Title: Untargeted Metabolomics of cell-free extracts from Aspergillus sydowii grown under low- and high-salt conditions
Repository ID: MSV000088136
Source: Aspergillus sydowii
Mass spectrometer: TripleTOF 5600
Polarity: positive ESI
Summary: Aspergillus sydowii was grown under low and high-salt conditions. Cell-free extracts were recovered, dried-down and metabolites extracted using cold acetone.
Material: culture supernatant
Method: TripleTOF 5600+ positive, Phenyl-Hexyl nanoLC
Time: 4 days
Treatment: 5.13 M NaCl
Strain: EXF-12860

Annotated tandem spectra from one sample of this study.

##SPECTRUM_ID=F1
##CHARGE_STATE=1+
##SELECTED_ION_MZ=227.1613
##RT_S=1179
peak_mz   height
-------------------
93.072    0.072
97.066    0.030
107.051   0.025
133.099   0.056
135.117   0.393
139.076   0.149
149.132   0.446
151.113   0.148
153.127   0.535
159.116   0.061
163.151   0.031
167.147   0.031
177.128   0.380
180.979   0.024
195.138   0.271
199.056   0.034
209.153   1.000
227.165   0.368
The ion is C13H23O3+. Estimated probability 1.00.
Peaks: 135.117 = C10H15+ (C3H8O3 lost); 139.076 = C8H11O2+ (C5H12O lost); 149.132 = C11H17+ (C2H6O3 lost); 153.127 = C10H17O+ (C3H6O2 lost); 159.116 = C12H15+ (CH8O3 lost); 177.128 = C12H17O+ (CH6O2 lost); 195.138 = C12H19O2+ (CH4O lost); 209.153 = C13H21O2+ (H2O lost); 227.165 = precursor

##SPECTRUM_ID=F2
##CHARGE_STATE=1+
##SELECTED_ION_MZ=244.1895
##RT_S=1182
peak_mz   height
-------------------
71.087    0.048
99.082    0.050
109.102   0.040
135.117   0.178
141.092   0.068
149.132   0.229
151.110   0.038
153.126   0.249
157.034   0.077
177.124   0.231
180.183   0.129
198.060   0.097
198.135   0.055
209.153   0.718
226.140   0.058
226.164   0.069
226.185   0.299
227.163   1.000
The ion is C13H26NO3+. This ion alone may not settle the call. Estimated probability 0.90.
Peaks: 109.102 = C8H13+; 135.117 = C10H15+; 149.132 = C11H17+ (C2H9NO3 lost); 209.153 = C13H21O2+ (H2O + NH3 lost); 227.163 = C13H23O3+ (NH3 lost)

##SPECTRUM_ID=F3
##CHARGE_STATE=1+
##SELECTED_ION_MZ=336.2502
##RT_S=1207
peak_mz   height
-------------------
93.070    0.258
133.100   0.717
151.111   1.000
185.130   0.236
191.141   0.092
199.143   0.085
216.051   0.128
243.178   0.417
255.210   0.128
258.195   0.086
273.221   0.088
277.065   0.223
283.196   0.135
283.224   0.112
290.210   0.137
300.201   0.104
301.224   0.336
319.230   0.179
The ion is C20H34NO3+. Estimated probability 0.97.
Peaks: 93.070 = C7H9+; 133.100 = C10H13+; 151.111 = C10H15O+; 255.210 = C19H27+ (CH7NO3 lost); 273.221 = C19H29O+ (CH5NO2 lost); 290.210 = C18H28NO2+ (C2H6O lost)

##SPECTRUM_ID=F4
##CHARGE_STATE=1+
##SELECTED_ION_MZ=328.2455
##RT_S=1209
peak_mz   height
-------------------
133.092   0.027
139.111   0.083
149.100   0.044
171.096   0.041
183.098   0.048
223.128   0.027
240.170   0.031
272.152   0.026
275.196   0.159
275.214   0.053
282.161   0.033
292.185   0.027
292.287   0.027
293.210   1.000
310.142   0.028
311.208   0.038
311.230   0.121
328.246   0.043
The ion is C18H34NO4+. Estimated probability 0.91.
Peaks: 139.111 = C9H15O+; 293.210 = C18H29O3+ (H2O + NH3 lost); 328.246 = precursor

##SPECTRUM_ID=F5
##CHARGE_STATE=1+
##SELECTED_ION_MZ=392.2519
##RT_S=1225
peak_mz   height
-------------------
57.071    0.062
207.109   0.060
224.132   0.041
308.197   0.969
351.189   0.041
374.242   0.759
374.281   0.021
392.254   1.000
Ion C21H34N3O4+, likely [M+H]+ of C21H33N3O4; structure open. Estimated probability 0.98.
Possible structures for C21H33N3O4 [M+H]+ (probability): CC(C)(C)C(=O)Nc1cc(NC(=O)C(C)(C)C)c(O)c(NC(=O)C(C)(C)C)c1 (in silico), p=0.04; CC(C)CC(=O)Nc1cc(NC(=O)CC(C)C)c(O)c(NC(=O)CC(C)C)c1 (in silico), p=0.04; CCCCC(=O)Nc1cc(NC(=O)CCCC)c(O)c(NC(=O)CCCC)c1 (in silico), p=0.03; none of these, p=0.89
Peaks: 308.197 = C16H26N3O3+ (C5H8O lost); 374.242 = C21H32N3O3+ (H2O lost); 392.254 = precursor

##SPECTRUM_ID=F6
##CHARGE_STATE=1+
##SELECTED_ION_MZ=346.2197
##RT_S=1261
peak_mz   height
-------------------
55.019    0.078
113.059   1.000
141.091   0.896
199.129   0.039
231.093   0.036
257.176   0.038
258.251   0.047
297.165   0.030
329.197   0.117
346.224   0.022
Ion C17H32NO6+, likely [M+NH4]+ of C17H28O6; structure open. Estimated probability 0.98.
Peaks: 113.059 = C6H9O2+; 141.091 = C8H13O2+; 329.197 = C17H29O6+ (NH3 lost); 346.224 = precursor

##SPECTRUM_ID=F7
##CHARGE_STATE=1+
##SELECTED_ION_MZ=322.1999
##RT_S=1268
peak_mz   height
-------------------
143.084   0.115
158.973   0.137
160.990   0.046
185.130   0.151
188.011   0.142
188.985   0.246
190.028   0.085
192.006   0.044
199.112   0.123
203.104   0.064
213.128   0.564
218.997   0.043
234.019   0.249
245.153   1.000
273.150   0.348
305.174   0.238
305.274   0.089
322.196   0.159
The ion is C18H28NO4+. Estimated probability 0.92.
Peaks: 213.128 = C15H17O+; 245.153 = C16H21O2+ (C2H7NO2 lost); 273.150 = C17H21O3+ (CH7NO lost); 305.174 = C18H25O4+ (NH3 lost)

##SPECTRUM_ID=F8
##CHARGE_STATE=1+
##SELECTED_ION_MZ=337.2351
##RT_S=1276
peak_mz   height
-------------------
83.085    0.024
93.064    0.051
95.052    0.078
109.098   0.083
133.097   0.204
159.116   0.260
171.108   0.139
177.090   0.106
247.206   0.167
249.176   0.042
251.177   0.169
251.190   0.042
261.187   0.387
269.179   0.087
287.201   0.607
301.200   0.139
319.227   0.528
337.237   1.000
The ion is C20H33O4+. Estimated probability 0.98.
Possible structures for C20H32O4 [M+H]+ (probability): COC(=O)CC1CCC2C(CCC3(C)C2CCC3(C)O)C1(C)C=O, p=0.16; COC(=O)CCCC1(C)CC(=O)CC2C1CCC1(C)C(O)CCC21, p=0.04; none of these, p=0.80
Peaks: 83.085 = C6H11+; 159.116 = C12H15+; 177.090 = C11H13O2+; 247.206 = C17H27O+ (C3H6O3 lost); 287.201 = C19H27O2+ (CH6O2 lost); 319.227 = C20H31O3+ (H2O lost); 337.237 = precursor
